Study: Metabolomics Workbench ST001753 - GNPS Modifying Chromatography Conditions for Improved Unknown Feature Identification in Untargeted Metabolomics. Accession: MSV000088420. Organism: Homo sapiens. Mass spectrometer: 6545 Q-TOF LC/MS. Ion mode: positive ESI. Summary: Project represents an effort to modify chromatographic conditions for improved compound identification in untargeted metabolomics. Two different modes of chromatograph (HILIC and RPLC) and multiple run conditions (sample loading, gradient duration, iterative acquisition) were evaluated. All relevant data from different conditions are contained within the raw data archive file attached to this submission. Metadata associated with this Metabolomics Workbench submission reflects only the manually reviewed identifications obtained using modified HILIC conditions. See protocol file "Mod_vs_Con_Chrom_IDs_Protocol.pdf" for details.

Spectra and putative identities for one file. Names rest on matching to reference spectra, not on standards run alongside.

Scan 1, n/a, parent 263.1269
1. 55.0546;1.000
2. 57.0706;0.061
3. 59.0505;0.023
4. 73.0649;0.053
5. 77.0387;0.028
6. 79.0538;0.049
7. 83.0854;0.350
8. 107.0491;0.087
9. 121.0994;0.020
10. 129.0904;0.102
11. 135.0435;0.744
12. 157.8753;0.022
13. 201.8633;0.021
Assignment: Assigned ions: 135.0435 C8H7O2+, 55.0546 C4H7+. Ion formula C15H19O4+; adduct and structure open.
Ranked candidates for C15H20O5 [M+H-H2O]+: 3-(4-carboxy-4-methylpentoxy)-4-methylbenzoic acid, Cc1ccc(C(=O)O)cc1OCCCC(C)(C)C(=O)O: 0.43 | not listed: 0.57

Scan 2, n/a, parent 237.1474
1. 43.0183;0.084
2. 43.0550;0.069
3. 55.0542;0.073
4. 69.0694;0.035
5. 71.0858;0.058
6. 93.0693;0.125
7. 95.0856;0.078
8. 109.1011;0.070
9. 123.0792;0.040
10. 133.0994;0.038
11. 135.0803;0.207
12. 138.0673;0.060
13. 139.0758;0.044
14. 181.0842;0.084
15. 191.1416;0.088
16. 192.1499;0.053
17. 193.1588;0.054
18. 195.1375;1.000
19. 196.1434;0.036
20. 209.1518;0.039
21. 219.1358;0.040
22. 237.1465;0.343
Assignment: Ion formula C14H21O3+; adduct and structure open.
Ranked candidates for C14H22O4 [M+H-H2O]+: CCCCCc1oc(C(O)CC(=O)O)c(C)c1C (in silico): 0.13 | CCCCCc1oc(CCC(=O)O)c(CO)c1C (in silico): 0.03 | not listed: 0.84

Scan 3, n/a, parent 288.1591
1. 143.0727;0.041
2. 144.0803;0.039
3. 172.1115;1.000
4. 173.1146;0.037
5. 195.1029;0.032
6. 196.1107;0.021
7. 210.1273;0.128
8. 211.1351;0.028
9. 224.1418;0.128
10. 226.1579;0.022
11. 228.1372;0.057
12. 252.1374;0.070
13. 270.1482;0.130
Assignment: [M+H]+, C17H21NO3, CCc1cccc2c3c([nH]c12)C(CC)(CC(=O)O)OCC3, Etodolac [level 2]

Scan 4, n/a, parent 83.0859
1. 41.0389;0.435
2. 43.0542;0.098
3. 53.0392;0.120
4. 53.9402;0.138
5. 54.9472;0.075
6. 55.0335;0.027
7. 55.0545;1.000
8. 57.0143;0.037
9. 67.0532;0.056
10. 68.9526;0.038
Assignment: Fragments: 55.0545 C4H7+, 53.0392 C4H5+, 43.0542 C3H7+, 41.0389 C3H5+. Ion formula C6H11+; adduct and structure open.

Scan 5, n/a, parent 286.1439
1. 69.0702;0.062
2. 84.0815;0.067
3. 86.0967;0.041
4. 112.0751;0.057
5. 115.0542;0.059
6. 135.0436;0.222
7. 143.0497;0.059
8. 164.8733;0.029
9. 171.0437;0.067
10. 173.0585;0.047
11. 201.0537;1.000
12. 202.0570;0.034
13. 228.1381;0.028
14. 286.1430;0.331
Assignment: C17H19NO3, seen as [M+H]+. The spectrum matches Piperine, O=C(C=CC=Cc1ccc2c(c1)OCO2)N1CCCCC1 (MSI level 2). Belongs to Alkaloids and derivatives.

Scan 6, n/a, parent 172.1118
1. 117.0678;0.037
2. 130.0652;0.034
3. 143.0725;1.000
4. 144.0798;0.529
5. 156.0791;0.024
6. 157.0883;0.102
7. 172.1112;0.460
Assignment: Ion C12H14N+, likely [M+H]+ of C12H13N; structure open.
Ranked candidates for C12H13N [M+H]+: CCc1c[nH]cc1-c1ccccc1 (in silico): 0.15 | N-ethylnaphthalen-1-amine, CCNc1cccc2ccccc12: 0.14 | N-ethylnaphthalen-2-amine, CCNc1ccc2ccccc2c1: 0.09 | not listed: 0.62

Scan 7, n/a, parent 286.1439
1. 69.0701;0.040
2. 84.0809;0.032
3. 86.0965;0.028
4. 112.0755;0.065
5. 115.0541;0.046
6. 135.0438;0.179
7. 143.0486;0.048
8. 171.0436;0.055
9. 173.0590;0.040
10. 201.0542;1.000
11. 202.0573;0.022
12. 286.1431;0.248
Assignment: Level 2: Piperine | C17H19NO3 | [M+H]+ | O=C(C=CC=Cc1ccc2c(c1)OCO2)N1CCCCC1. Class: Alkaloids and derivatives.

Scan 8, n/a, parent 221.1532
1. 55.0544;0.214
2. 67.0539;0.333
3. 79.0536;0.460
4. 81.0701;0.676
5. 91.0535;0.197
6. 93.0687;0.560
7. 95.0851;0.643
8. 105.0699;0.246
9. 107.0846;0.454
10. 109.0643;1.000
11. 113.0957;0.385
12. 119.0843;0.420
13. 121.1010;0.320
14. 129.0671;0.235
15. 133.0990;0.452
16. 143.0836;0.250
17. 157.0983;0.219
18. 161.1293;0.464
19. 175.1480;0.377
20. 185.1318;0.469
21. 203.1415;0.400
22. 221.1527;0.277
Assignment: Ion formula C14H21O2+; adduct and structure open.

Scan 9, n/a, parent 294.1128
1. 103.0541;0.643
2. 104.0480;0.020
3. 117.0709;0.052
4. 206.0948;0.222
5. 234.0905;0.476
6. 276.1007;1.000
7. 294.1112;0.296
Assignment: Losses: H2O (water) to 276.1007, C2H4O2 (acetic acid) to 234.0905. Level 2: oxaprozin | C18H15NO3 | [M+H]+ | O=C(O)CCc1nc(-c2ccccc2)c(-c2ccccc2)o1. Compound class: Organoheterocyclic compounds / Azoles.

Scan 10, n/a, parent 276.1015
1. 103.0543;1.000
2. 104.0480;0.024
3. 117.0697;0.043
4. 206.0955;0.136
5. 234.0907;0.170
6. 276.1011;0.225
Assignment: Fragment formulas: 234.0907 C16H12NO+, 206.0955 C15H12N+, 117.0697 C9H9+, 103.0543 C8H7+. Best structure, with high confidence: oxaprozin, O=C(O)CCc1nc(-c2ccccc2)c(-c2ccccc2)o1 (C18H15NO3, [M+H-H2O]+).
Ranked candidates for C18H15NO3 [M+H-H2O]+: oxaprozin, O=C(O)CCc1nc(-c2ccccc2)c(-c2ccccc2)o1: 0.91 | not listed: 0.09

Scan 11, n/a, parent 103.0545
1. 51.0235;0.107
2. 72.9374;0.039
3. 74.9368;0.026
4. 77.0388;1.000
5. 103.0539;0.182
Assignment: Ion formula C8H7+; adduct and structure open.

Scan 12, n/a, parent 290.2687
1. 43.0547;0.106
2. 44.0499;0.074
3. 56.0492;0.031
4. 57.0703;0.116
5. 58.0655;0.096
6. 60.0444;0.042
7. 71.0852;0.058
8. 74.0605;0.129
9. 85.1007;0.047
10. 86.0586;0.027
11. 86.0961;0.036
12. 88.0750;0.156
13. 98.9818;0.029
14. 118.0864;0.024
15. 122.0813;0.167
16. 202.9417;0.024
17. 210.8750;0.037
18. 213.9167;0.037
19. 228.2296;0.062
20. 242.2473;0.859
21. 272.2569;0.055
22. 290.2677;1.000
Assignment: Ion formula C16H36NO3+; adduct and structure open.

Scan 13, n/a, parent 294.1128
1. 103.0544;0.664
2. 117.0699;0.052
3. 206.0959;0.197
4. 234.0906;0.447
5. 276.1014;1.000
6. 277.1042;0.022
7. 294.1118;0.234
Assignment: Assigned ions: 276.1014 C18H14NO2+, 103.0544 C8H7+. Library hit: oxaprozin; C18H15NO3; [M+H]+; o1c(CCC(=O)O)nc(-c2ccccc2)c1-c1ccccc1. Belongs to Azoles.

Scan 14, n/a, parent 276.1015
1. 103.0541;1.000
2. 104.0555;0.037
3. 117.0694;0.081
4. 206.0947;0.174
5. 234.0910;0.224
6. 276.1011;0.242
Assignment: Best structure, with high confidence: oxaprozin, O=C(O)CCc1nc(-c2ccccc2)c(-c2ccccc2)o1 (C18H15NO3, [M+H-H2O]+).
Ranked candidates for C18H15NO3 [M+H-H2O]+: oxaprozin, O=C(O)CCc1nc(-c2ccccc2)c(-c2ccccc2)o1: 0.91 | not listed: 0.09

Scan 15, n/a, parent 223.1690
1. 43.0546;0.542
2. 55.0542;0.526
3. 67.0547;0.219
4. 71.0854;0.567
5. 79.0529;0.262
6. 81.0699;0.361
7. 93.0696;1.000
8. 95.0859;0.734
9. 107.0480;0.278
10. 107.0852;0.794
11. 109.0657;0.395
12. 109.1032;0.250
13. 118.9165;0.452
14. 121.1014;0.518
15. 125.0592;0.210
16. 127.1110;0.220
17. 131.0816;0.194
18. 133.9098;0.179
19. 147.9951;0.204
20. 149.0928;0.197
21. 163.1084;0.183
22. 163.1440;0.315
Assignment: Assigned ions: 107.0852 C8H11+, 95.0859 C7H11+, 93.0696 C7H9+, 71.0854 C5H11+. Ion formula C14H23O2+; adduct and structure open.
Ranked candidates for C14H22O2 [M+H]+: Rishitin, C=C(C)C1CCC2=C(C1)C(C)C(O)C(O)C2: 0.25 | C=C1C(=O)OC2(CCCCC)CCCCC12: 0.14 | CC(C)C1CCC(C)C2(O)CCC(=O)C=C12: 0.08 | 5-[2-(4-methylcyclohex-3-en-1-yl)propyl]oxolan-2-one, CC1=CCC(C(C)CC2CCC(=O)O2)CC1: 0.04 | not listed: 0.49

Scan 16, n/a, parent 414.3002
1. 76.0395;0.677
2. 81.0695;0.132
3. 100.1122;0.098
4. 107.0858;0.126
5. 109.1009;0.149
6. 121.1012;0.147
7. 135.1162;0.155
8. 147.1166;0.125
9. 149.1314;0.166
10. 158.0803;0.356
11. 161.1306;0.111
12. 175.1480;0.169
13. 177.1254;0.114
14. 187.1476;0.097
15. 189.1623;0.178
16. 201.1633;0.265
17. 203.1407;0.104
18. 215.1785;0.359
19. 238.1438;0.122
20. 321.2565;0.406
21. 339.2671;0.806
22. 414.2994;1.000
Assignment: Fragments: 339.2671 C24H35O+, 76.0395 C2H6NO2+. Ion formula C26H40NO3+; adduct and structure open.

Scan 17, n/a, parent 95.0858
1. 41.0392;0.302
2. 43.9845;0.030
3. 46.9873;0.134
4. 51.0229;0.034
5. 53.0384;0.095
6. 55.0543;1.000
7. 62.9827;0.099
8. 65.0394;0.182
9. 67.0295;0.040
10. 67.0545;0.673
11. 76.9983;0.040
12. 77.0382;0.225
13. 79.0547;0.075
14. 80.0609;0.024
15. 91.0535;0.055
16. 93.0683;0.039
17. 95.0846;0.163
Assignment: Ion formula C7H11+; adduct and structure open.

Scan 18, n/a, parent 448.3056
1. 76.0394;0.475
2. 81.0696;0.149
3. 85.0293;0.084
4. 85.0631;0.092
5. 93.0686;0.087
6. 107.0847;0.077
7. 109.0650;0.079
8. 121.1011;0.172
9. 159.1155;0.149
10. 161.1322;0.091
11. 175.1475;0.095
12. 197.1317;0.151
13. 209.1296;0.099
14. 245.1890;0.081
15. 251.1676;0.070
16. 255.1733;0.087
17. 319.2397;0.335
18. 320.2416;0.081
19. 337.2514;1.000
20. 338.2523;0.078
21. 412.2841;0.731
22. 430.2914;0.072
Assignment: Peaks explained: 412.2841 C26H38NO3+, 337.2514 C24H33O+, 197.1317 C15H17+, 159.1155 C12H15+, 121.1011 C9H13+, 76.0394 C2H6NO2+. Ion formula C26H42NO5+; adduct and structure open. Class: Steroids and steroid derivatives.

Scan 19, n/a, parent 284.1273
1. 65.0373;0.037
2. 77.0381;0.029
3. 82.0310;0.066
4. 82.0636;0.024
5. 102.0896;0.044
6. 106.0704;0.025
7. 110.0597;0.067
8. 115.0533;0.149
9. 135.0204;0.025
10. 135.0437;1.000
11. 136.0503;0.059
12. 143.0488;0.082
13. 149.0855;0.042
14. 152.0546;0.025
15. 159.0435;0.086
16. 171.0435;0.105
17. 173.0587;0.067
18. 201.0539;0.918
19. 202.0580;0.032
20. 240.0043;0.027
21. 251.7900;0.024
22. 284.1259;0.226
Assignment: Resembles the [M+H]+ spectrum of Piperine (O=C(C=CC=Cc1ccc2c(c1)OCO2)N1CCCCC1, m/z 286.1438); the precursor differs by -H2. Ion C17H18NO3+, neutral C17H17NO3. Reads as two fewer hydrogens (one more ring or double bond). Treat the relationship as a lead only.

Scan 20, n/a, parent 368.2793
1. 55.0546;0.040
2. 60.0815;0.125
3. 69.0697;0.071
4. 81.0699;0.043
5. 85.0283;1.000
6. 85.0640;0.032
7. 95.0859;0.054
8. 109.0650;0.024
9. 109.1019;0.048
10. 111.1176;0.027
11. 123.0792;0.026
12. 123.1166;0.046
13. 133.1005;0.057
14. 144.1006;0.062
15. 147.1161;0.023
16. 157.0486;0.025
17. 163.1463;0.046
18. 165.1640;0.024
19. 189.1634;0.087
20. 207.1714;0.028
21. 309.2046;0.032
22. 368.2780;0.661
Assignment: Lipid: CAR 14:2 (C21H37NO4, [M+H]+).

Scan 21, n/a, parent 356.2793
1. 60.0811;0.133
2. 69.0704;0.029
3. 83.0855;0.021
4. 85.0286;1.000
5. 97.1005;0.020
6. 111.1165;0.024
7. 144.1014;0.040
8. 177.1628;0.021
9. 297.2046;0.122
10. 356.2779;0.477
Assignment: [M+H]+ of CAR 13:1, C20H37NO4 (rule-based lipid annotation).

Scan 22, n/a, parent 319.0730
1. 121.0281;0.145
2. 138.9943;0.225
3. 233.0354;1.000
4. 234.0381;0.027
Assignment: Fragment formulas: 233.0354 C13H10ClO2+, 138.9943 C7H4ClO+, 121.0281 C7H5O2+. Best structure, with high confidence: Fenofibric acid, CC(C)(Oc1ccc(C(=O)c2ccc(Cl)cc2)cc1)C(=O)O (C17H15ClO4, [M+H]+). Class: Benzene and substituted derivatives.
Ranked candidates for C17H15ClO4 [M+H]+: Fenofibric acid, CC(C)(Oc1ccc(C(=O)c2ccc(Cl)cc2)cc1)C(=O)O: 0.97 | not listed: 0.03

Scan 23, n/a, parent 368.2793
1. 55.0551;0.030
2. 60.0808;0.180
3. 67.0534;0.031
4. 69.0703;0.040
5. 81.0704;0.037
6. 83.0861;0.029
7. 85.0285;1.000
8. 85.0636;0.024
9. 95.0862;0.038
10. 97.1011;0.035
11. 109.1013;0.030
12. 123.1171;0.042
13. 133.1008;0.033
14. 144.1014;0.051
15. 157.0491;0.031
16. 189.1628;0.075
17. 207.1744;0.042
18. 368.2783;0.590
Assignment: Lipid: CAR 14:2 (C21H37NO4, [M+H]+). Double-bond position and branching are not determined.

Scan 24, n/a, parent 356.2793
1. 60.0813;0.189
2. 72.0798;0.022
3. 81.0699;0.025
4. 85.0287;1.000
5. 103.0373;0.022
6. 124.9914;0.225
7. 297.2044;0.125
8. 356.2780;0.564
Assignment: Lipid: CAR 13:1 (C20H37NO4, [M+H]+). The chain is known only by its carbons and double bonds.

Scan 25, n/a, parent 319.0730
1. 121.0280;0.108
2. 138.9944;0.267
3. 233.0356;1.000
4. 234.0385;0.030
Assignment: Best structure, with high confidence: Fenofibric acid, CC(C)(Oc1ccc(C(=O)c2ccc(Cl)cc2)cc1)C(=O)O (C17H15ClO4, [M+H]+).
Ranked candidates for C17H15ClO4 [M+H]+: Fenofibric acid, CC(C)(Oc1ccc(C(=O)c2ccc(Cl)cc2)cc1)C(=O)O: 0.97 | not listed: 0.03
